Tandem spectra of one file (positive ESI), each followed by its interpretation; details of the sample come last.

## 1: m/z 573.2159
**weak** 121.9907 / 156.0968 / 185.0430 / 190.1541 / 203.0527 / 253.7178 / 372.7869 / 469.3469
**strong** 249.1095 [C12H18NaO4+] / 573.2144 [C24H38NaO14+ precursor]
**very strong** 411.1621 [C18H28NaO9+]
Assignment: Composition C24H38NaO14+; not identified further. (p = 0.99). RT = 4.5 min

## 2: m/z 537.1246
**weak** 51.0467 / 82.9122 / 85.0290 [C4H5O2+] / 145.0503 / 177.1632 / 203.0323 / 303.0483 / 336.0533 / 336.0950 / 385.0557 [C19H13O9+] / 399.0696 / 417.0806 / 474.0042
**medium** 297.0394 [C16H9O6+]
**strong** 315.0497 [C16H11O7+] / 357.0604 [C18H13O8+] / 375.0708 [C18H15O9+]
**very strong** 343.0446 [C17H11O8+]
Assignment: Ion C24H25O14+, likely [M+H]+ of C24H24O14; structure open. (p = 0.96). RT = 4.5 min

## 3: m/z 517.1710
**weak** 57.0308 / 82.9196 / 86.9462 / 99.0442 / 224.8666 / 277.0862 / 293.0810 / 319.0944 / 336.0246 / 336.0591 / 336.0984
**medium** 137.0598 [C8H9O2+] / 201.0550 [C12H9O3+] / 305.0807 [C19H13O4+] / 325.1066 [C19H17O5+] / 355.1172 [C20H19O6+]
**very strong** 337.1066 [C20H17O5+]
Assignment: Composition C26H29O11+; not identified further. Class: 2-arylbenzofuran flavonoids. (p = 0.99). RT = 4.5 min

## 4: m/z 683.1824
**weak** 71.0497 [C4H7O+] / 72.9563 / 129.0546 [C6H9O3+] / 146.0598 / 165.8176 / 303.0499 / 357.0173 / 357.1042 / 385.0541 / 399.0719 / 417.0819
**medium** 85.0288 [C4H5O2+] / 297.0394 [C16H9O6+]
**strong** 315.0495 [C16H11O7+] / 357.0601 [C18H13O8+] / 375.0703 [C18H15O9+]
**very strong** 343.0445 [C17H11O8+]
Assignment: Ion C30H35O18+, likely [M+H]+ of C30H34O18; structure open. (p = 0.97). RT = 4.3 min

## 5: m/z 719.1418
**weak** 85.0289 / 169.0471 / 227.0529 / 253.0315 [C9H10NaO7+] / 315.1038 [C12H20NaO8+] / 325.0304 / 355.1001 / 573.0854 / 615.1325 / 633.1432 [C27H30NaO16+]
**medium** 271.0424 [C9H12NaO8+] / 313.0885 [C12H18NaO8+] / 324.0239 [C15H9NaO7+•] / 331.0992 [C12H20NaO9+] / 675.1555 [C29H32NaO17+]
**very strong** 373.1103 [C14H22NaO10+] / 417.1000 [C15H22NaO12+] / 719.1428 [C30H32NaO19+ precursor]
Assignment: Ion C30H32NaO19+, likely [M+Na]+ of C30H32O19; structure open. Class: Flavonoids. (p = 0.99). RT = 4.5 min.
Possible structures for C30H32O19 [M+Na]+ (probability): Quercetin 3-(6''-malonylneohesperidoside), CC1OC(OC2C(Oc3c(-c4ccc(O)c(O)c4)oc4cc(O)cc(O)c4c3=O)OC(COC(=O)CC(=O)O)C(O)C2O)C(O)C(O)C1O (49%); CC1OC(OCC2OC(Oc3c(-c4ccc(O)c(O)c4)oc4cc(O)cc(O)c4c3=O)C(O)C(OC(=O)CC(=O)O)C2O)C(O)C(O)C1O (19%); something else (32%)

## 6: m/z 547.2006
**weak** 51.0622 / 56.9376 / 62.9161 / 129.9144 / 138.1315 / 185.0414 / 186.9140 / 336.1968
**strong** 223.0939 [C10H16NaO4+] / 547.1990 [C22H36NaO14+ precursor]
**very strong** 385.1466 [C16H26NaO9+]
Assignment: Ion C22H36NaO14+, likely [M+Na]+ of C22H36O14; structure open. (p = 0.96). RT = 4.0 min

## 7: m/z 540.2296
**weak** 91.0394 / 97.0291 / 107.0858 / 127.0390 [C6H7O3+] / 135.0806 / 153.0915 / 153.8729 / 176.9810 / 336.0093 / 336.0483 / 363.2377 / 379.8592 / 459.6900
**medium** 85.0289 [C4H5O2+] / 145.0495 [C6H9O4+] / 199.0962 [C10H15O4+]
**strong** 163.0752 [C10H11O2+]
**very strong** 181.0859 [C10H13O3+]
Assignment: Formula only (level 4): ion C22H38NO14+; adduct uncertain. RT = 3.8 min

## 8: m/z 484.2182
**weak** 123.0443 [C7H7O2+] / 151.0389 [C8H7O3+] / 153.0553 / 167.0703 [C9H11O3+] / 177.0547 / 179.0703 / 195.0654 [C10H11O4+] / 196.0733 / 227.0925 / 243.0856 [C11H15O6+] / 269.1016 / 329.1020 / 347.1131 / 421.1485 / 439.1608
**medium** 155.0701 [C8H11O3+] / 225.0755 [C11H13O5+]
**very strong** 183.0651 [C9H11O4+]
Assignment: Ion C23H34NO10+, likely [M+NH4]+ of C23H30O10; structure open. (p = 0.94). RT = 4.1 min

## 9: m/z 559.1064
**weak** 98.9160 / 104.0543 / 137.0841 / 152.0857 / 240.7273 / 327.2368 / 375.8651 / 522.1299
**medium** 185.0419 [C6H10NaO5+]
**very strong** 397.0528 [C18H14NaO9+] / 559.1053 [C24H24NaO14+ precursor]
Assignment: Composition C24H24NaO14+; not identified further. (p = 0.94). RT = 4.5 min

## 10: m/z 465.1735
**weak** 61.0291 / 73.0290 / 85.0288 [C4H5O2+] / 91.0395 / 97.0289 / 145.0502 / 185.0425 / 285.1097 / 354.0302 / 391.9051
**strong** 465.1727 [C21H30NaO10+ precursor]
**very strong** 303.0498 / 303.1200 [C15H20NaO5+]
Assignment: Ion C21H30NaO10+, likely [M+Na]+ of C21H30O10; structure open. (p = 0.99). RT = 4.4 min

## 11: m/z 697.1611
**weak** 57.0342 / 69.0341 [C4H5O+] / 99.0444 [C5H7O2+] / 105.0184 [C3H5O4+] / 109.0288 [C6H5O2+] / 111.0445 / 147.0652 [C6H11O4+] / 159.0287 [C6H7O5+] / 213.0388
**medium** 97.0288 [C5H5O2+] / 129.0547 [C6H9O3+] / 249.0603 [C9H13O8+]
**strong** 71.0498 [C4H7O+] / 127.0391 [C6H7O3+] / 145.0495 [C6H9O4+] / 231.0498 [C9H11O7+]
**very strong** 85.0289 [C4H5O2+] / 303.0497 [C15H11O7+]
Assignment: Composition C30H33O19+; not identified further. Class: Flavonoids. (p = 1.00). RT = 4.5 min

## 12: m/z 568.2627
**weak** 85.0287 [C4H5O2+] / 95.0493 / 99.0446 / 105.0703 [C8H9+] / 108.8906 / 127.0389 / 127.0755 [C7H11O2+] / 145.0493 [C6H9O4+] / 145.1003 / 167.0704 [C9H11O3+] / 181.1221 [C11H17O2+] / 213.2031 / 353.1581
**medium** 147.1167 [C11H15+] / 163.1115 [C11H15O+]
**strong** 227.1277 [C12H19O4+]
**very strong** 191.1065 [C12H15O2+] / 209.1172 [C12H17O3+]
Assignment: Ion C24H42NO14+, likely [M+NH4]+ of C24H38O14; structure open. (p = 0.95). RT = 4.4 min

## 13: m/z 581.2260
**weak** 173.0600 [C11H9O2+] / 205.0859 [C12H13O3+] / 307.0948 / 336.0238 / 336.0595 / 339.1236 [C20H19O5+] / 357.0664 [C11H17O13+] / 369.0219
**medium** 167.0696 [C9H11O3+] / 183.0650 [C9H11O4+] / 201.0905 [C13H13O2+] / 219.1019 [C13H15O3+] / 231.1013 [C14H15O3+] / 369.1330 [C21H21O6+] / 371.1479 [C21H23O6+] / 403.1758 [C22H27O7+]
**strong** 401.1605 [C22H25O7+]
**very strong** 233.1170 [C14H17O3+]
Assignment: Composition C28H37O13+; not identified further. (p = 0.99). RT = 4.3 min

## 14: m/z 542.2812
**weak** 81.0704 [C6H9+] / 83.0860 [C6H11+] / 85.0289 [C4H5O2+] / 97.0288 / 105.0703 [C8H9+] / 107.0858 / 127.0390 [C6H7O3+] / 137.1323 [C10H17+] / 163.0599 / 336.0220 / 336.0573
**medium** 121.1011 [C9H13+] / 145.0495 [C6H9O4+] / 201.1484 [C11H21O3+]
**strong** 147.1168 [C11H15+] / 183.1378 [C11H19O2+]
**very strong** 123.1170 [C9H15+] / 165.1273 [C11H17O+]
Assignment: Ion C23H44NO13+, likely [M+NH4]+ of C23H40O13; structure open. (p = 0.99). RT = 4.3 min

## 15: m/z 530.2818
**weak** 69.0705 / 81.0703 / 83.0860 / 85.0290 [C4H5O2+] / 95.0860 / 97.0286 / 111.1174 [C8H15+] / 125.1327 / 127.0390 / 135.1166 [C10H15+] / 145.0495 [C6H9O4+] / 163.0602 / 288.2443 / 336.0492 / 336.0873
**medium** 189.1484 [C10H21O3+]
**strong** 153.1273 [C10H17O+]
**very strong** 171.1378 [C10H19O2+]
Assignment: Ion C22H44NO13+, likely [M+NH4]+ of C22H40O13; structure open. (p = 0.99). RT = 4.2 min

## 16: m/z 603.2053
**weak** 176.0442 [C8H9NaO3+•] / 233.1176 [C14H17O3+] / 270.0853 [C14H15NaO4+•] / 392.1215 [C21H21NaO6+•] / 395.1445 / 397.0522 [C18H14NaO9+] / 425.1577 / 433.1476 / 443.1666 [C22H28NaO8+] / 449.1423 / 525.1751 / 559.1042 / 572.1860 [C27H33NaO12+•]
**medium** 393.1300 [C21H22NaO6+] / 423.1407 [C22H24NaO7+] / 573.1921 [C27H34NaO12+]
**strong** 419.1304 [C19H24NaO9+]
**very strong** 603.2039 [C28H36NaO13+ precursor]
Assignment: Ion C28H36NaO13+, likely [M+Na]+ of C28H36O13; structure open. (p = 0.97). RT = 4.3 min

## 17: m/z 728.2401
**weak** 119.9309 / 219.0637 / 297.1122 [C18H17O4+] / 369.0953 [C20H17O7+] / 407.0975 [C19H19O10+] / 531.1469 / 630.7949
**medium** 127.0390 [C6H7O3+] / 245.0433 / 340.0932 [C19H16O6+•] / 379.1014 [C18H19O9+] / 449.1249
**strong** 109.0287 [C6H5O2+] / 341.1003 / 513.1392
**very strong** 259.0963 [C15H15O4+] / 323.0909 [C19H15O5+]
Assignment: Ion C32H42NO18+, likely [M+NH4]+ of C32H38O18; structure open. Class: Lignan glycosides. (p = 0.98). RT = 4.5 min

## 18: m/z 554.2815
**weak** 135.1169 [C10H15+] / 159.1164 [C12H15+] / 163.0603 [C6H11O5+] / 233.0791 / 303.1604 [C18H23O4+] / 313.0355 / 336.0274 / 336.0639 / 336.1263
**medium** 81.0704 [C6H9+] / 85.0290 [C4H5O2+] / 127.0389 [C6H7O3+] / 145.0495 [C6H9O4+] / 339.1812 / 374.0577
**strong** 177.1273 [C12H17O+] / 213.1485 [C12H21O3+]
**very strong** 195.1380 [C12H19O2+]
Assignment: Ion C24H44NO13+, likely [M+NH4]+ of C24H40O13; structure open. (p = 0.92). RT = 4.2 min

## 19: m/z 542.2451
**weak** 59.9692 / 85.0288 [C4H5O2+] / 95.0859 [C7H11+] / 97.0293 / 137.0961 [C9H13O+] / 240.8305 / 362.0937
**medium** 145.0494 [C6H9O4+]
**strong** 155.1064 [C9H15O2+]
**very strong** 165.0910 [C10H13O2+] / 183.1015 [C10H15O3+] / 201.1120 [C10H17O4+]
Assignment: Ion C22H40NO14+, likely [M+NH4]+ of C22H36O14; structure open. (p = 0.99). RT = 4.0 min

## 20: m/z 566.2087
**weak** 57.0342 / 75.0446 / 85.0289 / 96.0073 / 97.0289 / 141.0183 / 200.9429 / 336.0426 [C7H14NO14+] / 336.0817 / 488.9434
**medium** 91.0547 [C7H7+] / 137.0597 [C8H9O2+] / 369.1176 [C17H21O9+]
**strong** 211.0962 [C11H15O4+]
**very strong** 193.0858 [C11H13O3+]
Assignment: Ion C23H36NO15+, likely [M+NH4]+ of C23H32O15; structure open. (p = 0.98). RT = 4.1 min

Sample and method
Organism or sample type: Rumex scutatus
Instrument: Orbitrap Fusion
Study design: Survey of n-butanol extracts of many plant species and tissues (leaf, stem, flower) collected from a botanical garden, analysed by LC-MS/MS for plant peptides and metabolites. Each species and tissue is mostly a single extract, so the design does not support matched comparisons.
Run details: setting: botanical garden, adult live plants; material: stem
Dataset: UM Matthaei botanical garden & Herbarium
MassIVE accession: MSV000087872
